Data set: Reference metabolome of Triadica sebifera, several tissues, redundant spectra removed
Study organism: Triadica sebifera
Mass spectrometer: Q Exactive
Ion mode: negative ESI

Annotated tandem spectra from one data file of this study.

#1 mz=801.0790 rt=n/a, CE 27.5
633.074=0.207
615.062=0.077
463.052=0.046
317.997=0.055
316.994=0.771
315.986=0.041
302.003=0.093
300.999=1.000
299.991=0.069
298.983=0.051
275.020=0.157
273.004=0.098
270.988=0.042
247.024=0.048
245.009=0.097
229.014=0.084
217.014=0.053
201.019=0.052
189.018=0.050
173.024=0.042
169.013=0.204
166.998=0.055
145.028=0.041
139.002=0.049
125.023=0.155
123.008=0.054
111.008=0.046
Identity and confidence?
Likely formula C34H26O23 ([M-H]-, ion C34H25O23-). Likely class: Tannins. Estimated probability 0.97.
Peak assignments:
m/z 275.020 C13H7O7-
m/z 463.052 C20H15O13-
m/z 615.062 C27H19O17-
m/z 633.074 C27H21O18-

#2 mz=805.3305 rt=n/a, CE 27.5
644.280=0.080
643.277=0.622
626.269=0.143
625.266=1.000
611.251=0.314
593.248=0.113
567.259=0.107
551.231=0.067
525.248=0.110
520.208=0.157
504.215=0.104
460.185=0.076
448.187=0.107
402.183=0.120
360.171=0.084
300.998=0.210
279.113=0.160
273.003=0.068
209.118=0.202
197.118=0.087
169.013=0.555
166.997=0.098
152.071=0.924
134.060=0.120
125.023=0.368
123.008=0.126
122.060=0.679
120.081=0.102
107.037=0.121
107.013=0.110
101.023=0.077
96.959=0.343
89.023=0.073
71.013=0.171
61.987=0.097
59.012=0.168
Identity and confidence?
Likely formula C41H50N4O13 ([M-H]-, ion C41H49N4O13-). Likely class: Tetrapyrroles and derivatives. Estimated probability 0.93.
Peak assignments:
m/z 107.013 C4HN3O-•
m/z 107.037 C4H3N4-
m/z 122.060 C5H6N4-•
m/z 125.023 C4H3N3O2-•
m/z 134.060 C6H6N4-•
m/z 152.071 C6H8N4O-•
m/z 169.013 C5H3N3O4-•
m/z 279.113 C17H15N2O2-
m/z 360.171 C22H22N3O2-
m/z 402.183 C24H24N3O3-
m/z 448.187 C22H28N2O8-•
m/z 504.215 C28H30N3O6-
m/z 520.208 C28H30N3O7-
Structure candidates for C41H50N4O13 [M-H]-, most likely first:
C=CC1=C(C)C(Cc2[nH]c(C3c4[nH]c(Cc5[nH]c(C=O)c(C)c5CCOC5OC(CO)C(O)C(O)C5O)c(C)c4C(=O)C3C(=O)OC)c(CCC(=O)O)c2C)NC1=O: 0.08
C=CC1=C(C)C(Cc2[nH]c(C3c4[nH]c(Cc5[nH]c(C=O)c(C)c5CCO)c(C)c4C(=O)C3C(=O)OC)c(CCC(=O)OC3OC(CO)C(O)C(O)C3O)c2C)NC1=O (in silico): 0.03
none of these: 0.89

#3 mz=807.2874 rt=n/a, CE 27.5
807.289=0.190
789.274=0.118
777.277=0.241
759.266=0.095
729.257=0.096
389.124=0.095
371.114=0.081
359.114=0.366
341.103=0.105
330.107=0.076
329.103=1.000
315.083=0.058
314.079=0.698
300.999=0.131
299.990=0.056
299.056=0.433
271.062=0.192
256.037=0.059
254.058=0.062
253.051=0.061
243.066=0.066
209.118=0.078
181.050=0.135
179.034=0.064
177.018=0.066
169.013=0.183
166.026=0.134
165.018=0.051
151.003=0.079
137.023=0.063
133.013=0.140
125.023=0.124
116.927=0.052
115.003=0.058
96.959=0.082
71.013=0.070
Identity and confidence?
Likely formula C42H48O16 ([M-H]-, ion C42H47O16-). Estimated probability 0.92.
Peak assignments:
m/z 133.013 C4H5O5-
m/z 169.013 C7H5O5-
m/z 181.050 C9H9O4-
m/z 243.066 C14H11O4-
m/z 253.051 C15H9O4-
m/z 271.062 C15H11O5-
m/z 299.056 C16H11O6-
m/z 314.079 C17H14O6-•
m/z 329.103 C18H17O6-
m/z 341.103 C19H17O6-
m/z 359.114 C19H19O7-
m/z 371.114 C20H19O7-
m/z 389.124 C20H21O8-
m/z 729.257 C40H41O13-
m/z 759.266 C41H43O14-
m/z 777.277 C41H45O15-
m/z 807.289 C42H47O16- precursor

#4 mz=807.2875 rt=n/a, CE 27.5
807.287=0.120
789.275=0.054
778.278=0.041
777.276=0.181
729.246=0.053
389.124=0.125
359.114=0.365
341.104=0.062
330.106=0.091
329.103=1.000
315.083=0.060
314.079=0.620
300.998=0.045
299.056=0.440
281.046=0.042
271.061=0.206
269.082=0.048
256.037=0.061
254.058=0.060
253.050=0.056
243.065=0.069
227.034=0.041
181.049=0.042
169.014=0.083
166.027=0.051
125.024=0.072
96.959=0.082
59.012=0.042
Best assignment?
Likely formula C42H48O16 ([M-H]-, ion C42H47O16-). Estimated probability 0.93.
Peak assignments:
m/z 125.024 C6H5O3-
m/z 169.014 C7H5O5-
m/z 227.034 C13H7O4-
m/z 253.050 C15H9O4-
m/z 269.082 C16H13O4-
m/z 271.061 C15H11O5-
m/z 281.046 C16H9O5-
m/z 299.056 C16H11O6-
m/z 314.079 C17H14O6-•
m/z 329.103 C18H17O6-
m/z 341.104 C19H17O6-
m/z 359.114 C19H19O7-
m/z 389.124 C20H21O8-
m/z 777.276 C41H45O15-
m/z 789.275 C42H45O15-
m/z 807.287 C42H47O16- precursor

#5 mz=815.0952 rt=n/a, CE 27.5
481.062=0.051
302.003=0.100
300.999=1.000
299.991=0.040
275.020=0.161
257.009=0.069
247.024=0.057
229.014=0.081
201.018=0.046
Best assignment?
Likely formula C35H28O23 ([M-H]-, ion C35H27O23-). Likely class: Tannins. Estimated probability 0.97.
Peak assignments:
m/z 247.024 C12H7O6-
m/z 275.020 C13H7O7-
m/z 481.062 C20H17O14-

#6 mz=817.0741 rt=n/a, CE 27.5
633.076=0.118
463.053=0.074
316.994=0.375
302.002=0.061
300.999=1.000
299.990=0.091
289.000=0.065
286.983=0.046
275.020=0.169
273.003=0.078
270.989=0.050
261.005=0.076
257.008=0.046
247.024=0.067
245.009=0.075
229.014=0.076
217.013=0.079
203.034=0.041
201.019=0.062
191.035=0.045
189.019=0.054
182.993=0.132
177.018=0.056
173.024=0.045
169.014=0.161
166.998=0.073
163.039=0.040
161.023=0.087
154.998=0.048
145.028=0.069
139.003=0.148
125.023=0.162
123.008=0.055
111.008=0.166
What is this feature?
Likely formula C34H26O24 ([M-H]-, ion C34H25O24-). Likely class: Tannins. Estimated probability 0.91.
Peak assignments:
m/z 163.039 C9H7O3-
m/z 169.014 C7H5O5-
m/z 191.035 C10H7O4-
m/z 275.020 C13H7O7-
m/z 463.053 C20H15O13-
m/z 633.076 C27H21O18-

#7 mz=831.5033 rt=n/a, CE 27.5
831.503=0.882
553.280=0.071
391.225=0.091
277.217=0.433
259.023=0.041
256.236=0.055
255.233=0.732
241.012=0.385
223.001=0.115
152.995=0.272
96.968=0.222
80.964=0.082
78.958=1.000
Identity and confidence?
PI 16:0_18:3, C43H77O13P, [M-H]-; phosphatidylinositol by its class-specific fragments. Double-bond positions are not determined.
Peak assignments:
m/z 223.001 C6H8O7P-
m/z 241.012 C6H10O8P-
m/z 255.233 C16H31O2-
m/z 259.023 C6H12O9P-
m/z 277.217 C18H29O2-
m/z 391.225 C19H36O6P-
m/z 553.280 C25H46O11P-
m/z 831.503 C43H76O13P- precursor

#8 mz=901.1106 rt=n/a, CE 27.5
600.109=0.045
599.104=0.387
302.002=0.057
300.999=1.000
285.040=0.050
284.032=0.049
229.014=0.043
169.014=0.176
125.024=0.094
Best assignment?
Composition C42H29O23-; not identified further. Likely class: Tannins. Estimated probability 0.98.
Peak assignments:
m/z 169.014 C7H5O5-
m/z 285.040 C15H9O6-

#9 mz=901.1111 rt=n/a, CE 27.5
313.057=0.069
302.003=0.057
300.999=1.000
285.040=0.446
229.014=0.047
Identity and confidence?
Likely formula C42H30O23 ([M-H]-, ion C42H29O23-). Likely class: Tannins. Estimated probability 0.93.
Peak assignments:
m/z 285.040 C15H9O6-
m/z 313.057 C13H13O9-

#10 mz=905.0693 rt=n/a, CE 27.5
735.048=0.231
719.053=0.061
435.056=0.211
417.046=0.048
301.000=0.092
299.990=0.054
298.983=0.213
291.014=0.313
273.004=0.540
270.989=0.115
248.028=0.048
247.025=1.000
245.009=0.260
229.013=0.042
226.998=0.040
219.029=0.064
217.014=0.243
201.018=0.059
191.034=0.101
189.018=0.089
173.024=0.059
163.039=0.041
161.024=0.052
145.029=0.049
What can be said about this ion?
Likely formula C40H26O25 ([M-H]-, ion C40H25O25-). Likely class: Tannins. Estimated probability 0.94.
Peak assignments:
m/z 145.029 C9H5O2-
m/z 163.039 C9H7O3-
m/z 191.034 C10H7O4-
m/z 247.025 C12H7O6-
m/z 291.014 C13H7O8-
m/z 417.046 C19H13O11-
m/z 719.053 C33H19O19-
m/z 735.048 C33H19O20-

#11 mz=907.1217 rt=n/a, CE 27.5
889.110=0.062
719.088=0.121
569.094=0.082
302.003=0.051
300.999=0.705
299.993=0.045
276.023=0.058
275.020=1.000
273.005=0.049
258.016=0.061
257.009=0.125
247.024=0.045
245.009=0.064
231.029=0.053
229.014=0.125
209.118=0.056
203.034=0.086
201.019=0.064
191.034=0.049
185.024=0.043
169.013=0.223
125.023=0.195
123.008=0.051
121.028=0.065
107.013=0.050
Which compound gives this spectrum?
Likely formula C41H32O24 ([M-H]-, ion C41H31O24-). Estimated probability 0.94.
Peak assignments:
m/z 169.013 C7H5O5-
m/z 191.034 C10H7O4-
m/z 203.034 C11H7O4-
m/z 231.029 C12H7O5-
m/z 247.024 C12H7O6-
m/z 275.020 C13H7O7-
m/z 569.094 C27H21O14-
m/z 719.088 C34H23O18-
m/z 889.110 C41H29O23-

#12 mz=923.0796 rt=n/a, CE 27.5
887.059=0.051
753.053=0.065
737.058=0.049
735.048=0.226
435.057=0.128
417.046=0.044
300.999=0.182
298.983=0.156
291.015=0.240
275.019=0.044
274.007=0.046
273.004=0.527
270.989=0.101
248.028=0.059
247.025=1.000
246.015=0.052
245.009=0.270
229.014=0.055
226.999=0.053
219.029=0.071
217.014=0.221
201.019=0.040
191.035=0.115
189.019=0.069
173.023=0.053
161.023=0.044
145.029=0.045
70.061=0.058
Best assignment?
Likely formula C40H28O26 ([M-H]-, ion C40H27O26-). Likely class: Tannins. Estimated probability 0.93.
Peak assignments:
m/z 191.035 C10H7O4-
m/z 247.025 C12H7O6-
m/z 291.015 C13H7O8-
m/z 417.046 C19H13O11-
m/z 435.057 C19H15O12-
m/z 735.048 C33H19O20-
m/z 887.059 C40H23O24-

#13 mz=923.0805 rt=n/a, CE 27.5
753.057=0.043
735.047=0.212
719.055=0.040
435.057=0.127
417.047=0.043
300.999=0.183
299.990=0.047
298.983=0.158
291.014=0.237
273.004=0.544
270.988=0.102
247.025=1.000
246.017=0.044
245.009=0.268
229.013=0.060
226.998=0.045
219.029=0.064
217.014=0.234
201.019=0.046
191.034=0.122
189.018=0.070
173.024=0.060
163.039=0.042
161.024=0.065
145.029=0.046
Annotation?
Likely formula C40H28O26 ([M-H]-, ion C40H27O26-). Likely class: Tannins. Estimated probability 0.93.
Peak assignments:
m/z 161.024 C9H5O3-
m/z 219.029 C11H7O5-
m/z 247.025 C12H7O6-
m/z 291.014 C13H7O8-
m/z 417.047 C19H13O11-
m/z 435.057 C19H15O12-
m/z 719.055 C33H19O19-
m/z 735.047 C33H19O20-
m/z 753.057 C33H21O21-

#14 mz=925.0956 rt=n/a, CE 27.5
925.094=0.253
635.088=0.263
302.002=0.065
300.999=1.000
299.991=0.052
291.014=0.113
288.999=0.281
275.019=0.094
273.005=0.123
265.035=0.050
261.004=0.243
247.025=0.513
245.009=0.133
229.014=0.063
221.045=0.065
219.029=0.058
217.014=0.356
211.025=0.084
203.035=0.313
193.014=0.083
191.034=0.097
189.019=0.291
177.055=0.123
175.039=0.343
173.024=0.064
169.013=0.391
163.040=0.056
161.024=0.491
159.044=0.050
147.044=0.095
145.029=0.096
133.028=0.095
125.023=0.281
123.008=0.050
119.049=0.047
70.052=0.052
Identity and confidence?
Composition C40H29O26-; not identified further. Likely class: Tannins. Estimated probability 0.99.
Peak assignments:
m/z 147.044 C9H7O2-
m/z 161.024 C9H5O3-
m/z 163.040 C9H7O3-
m/z 169.013 C7H5O5-
m/z 175.039 C10H7O3-
m/z 191.034 C10H7O4-
m/z 193.014 C9H5O5-
m/z 203.035 C11H7O4-
m/z 211.025 C9H7O6-
m/z 219.029 C11H7O5-
m/z 221.045 C11H9O5-
m/z 247.025 C12H7O6-
m/z 265.035 C12H9O7-
m/z 275.019 C13H7O7-
m/z 291.014 C13H7O8-
m/z 925.094 C40H29O26- precursor

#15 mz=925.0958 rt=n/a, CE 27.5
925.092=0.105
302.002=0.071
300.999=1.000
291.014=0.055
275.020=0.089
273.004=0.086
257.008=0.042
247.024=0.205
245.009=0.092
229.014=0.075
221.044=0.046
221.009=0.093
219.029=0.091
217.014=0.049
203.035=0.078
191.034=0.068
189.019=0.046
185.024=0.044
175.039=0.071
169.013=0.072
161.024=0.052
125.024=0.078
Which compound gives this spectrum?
Likely formula C40H30O26 ([M-H]-, ion C40H29O26-). Likely class: Tannins. Estimated probability 0.91.
Peak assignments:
m/z 125.024 C6H5O3-
m/z 161.024 C9H5O3-
m/z 169.013 C7H5O5-
m/z 191.034 C10H7O4-
m/z 203.035 C11H7O4-
m/z 219.029 C11H7O5-
m/z 247.024 C12H7O6-
m/z 275.020 C13H7O7-
m/z 291.014 C13H7O8-
m/z 925.092 C40H29O26- precursor

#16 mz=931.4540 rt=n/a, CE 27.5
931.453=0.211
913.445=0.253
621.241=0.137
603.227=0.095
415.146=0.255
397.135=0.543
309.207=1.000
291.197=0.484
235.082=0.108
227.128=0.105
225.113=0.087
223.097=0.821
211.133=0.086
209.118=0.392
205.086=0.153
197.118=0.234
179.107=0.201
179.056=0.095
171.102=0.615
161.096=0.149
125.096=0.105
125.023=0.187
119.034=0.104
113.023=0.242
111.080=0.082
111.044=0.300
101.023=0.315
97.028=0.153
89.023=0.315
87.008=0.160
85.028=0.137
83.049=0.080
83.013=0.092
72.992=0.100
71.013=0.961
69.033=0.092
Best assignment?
Likely formula C45H72O20 ([M-H]-, ion C45H71O20-). Estimated probability 0.95.
Peak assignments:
m/z 119.034 C4H7O4-
m/z 179.056 C6H11O6-
m/z 179.107 C11H15O2-
m/z 197.118 C11H17O3-
m/z 205.086 C12H13O3-
m/z 209.118 C12H17O3-
m/z 223.097 C12H15O4-
m/z 225.113 C12H17O4-
m/z 235.082 C9H15O7-
m/z 291.197 C18H27O3-
m/z 309.207 C18H29O4-
m/z 397.135 C15H25O12-
m/z 415.146 C15H27O13-
m/z 621.241 C27H41O16-
m/z 913.445 C45H69O19-
m/z 931.453 C45H71O20- precursor

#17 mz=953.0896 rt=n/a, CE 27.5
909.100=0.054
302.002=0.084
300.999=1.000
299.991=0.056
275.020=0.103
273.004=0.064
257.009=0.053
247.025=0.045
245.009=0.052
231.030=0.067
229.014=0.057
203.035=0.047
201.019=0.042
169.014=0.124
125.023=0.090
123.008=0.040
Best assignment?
Likely formula C41H30O27 ([M-H]-, ion C41H29O27-). Likely class: Tannins. Estimated probability 0.95.
Peak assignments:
m/z 169.014 C7H5O5-
m/z 203.035 C11H7O4-
m/z 231.030 C12H7O5-
m/z 247.025 C12H7O6-
m/z 275.020 C13H7O7-
m/z 909.100 C40H29O25-

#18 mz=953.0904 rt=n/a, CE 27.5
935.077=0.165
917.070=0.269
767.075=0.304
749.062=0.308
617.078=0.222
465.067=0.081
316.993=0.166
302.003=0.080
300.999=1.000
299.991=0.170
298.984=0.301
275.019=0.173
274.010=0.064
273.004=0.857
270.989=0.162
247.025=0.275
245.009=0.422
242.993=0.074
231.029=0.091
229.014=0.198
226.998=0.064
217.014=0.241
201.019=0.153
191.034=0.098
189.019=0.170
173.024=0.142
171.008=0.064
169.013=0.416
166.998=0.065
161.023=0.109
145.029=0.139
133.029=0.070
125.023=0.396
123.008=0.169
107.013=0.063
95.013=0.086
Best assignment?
Likely formula C41H30O27 ([M-H]-, ion C41H29O27-). Likely class: Tannins. Estimated probability 0.98.
Peak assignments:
m/z 133.029 C8H5O2-
m/z 169.013 C7H5O5-
m/z 231.029 C12H7O5-
m/z 247.025 C12H7O6-
m/z 275.019 C13H7O7-
m/z 465.067 C20H17O13-
m/z 617.078 C27H21O17-
m/z 749.062 C34H21O20-
m/z 767.075 C34H23O21-
m/z 917.070 C41H25O25-
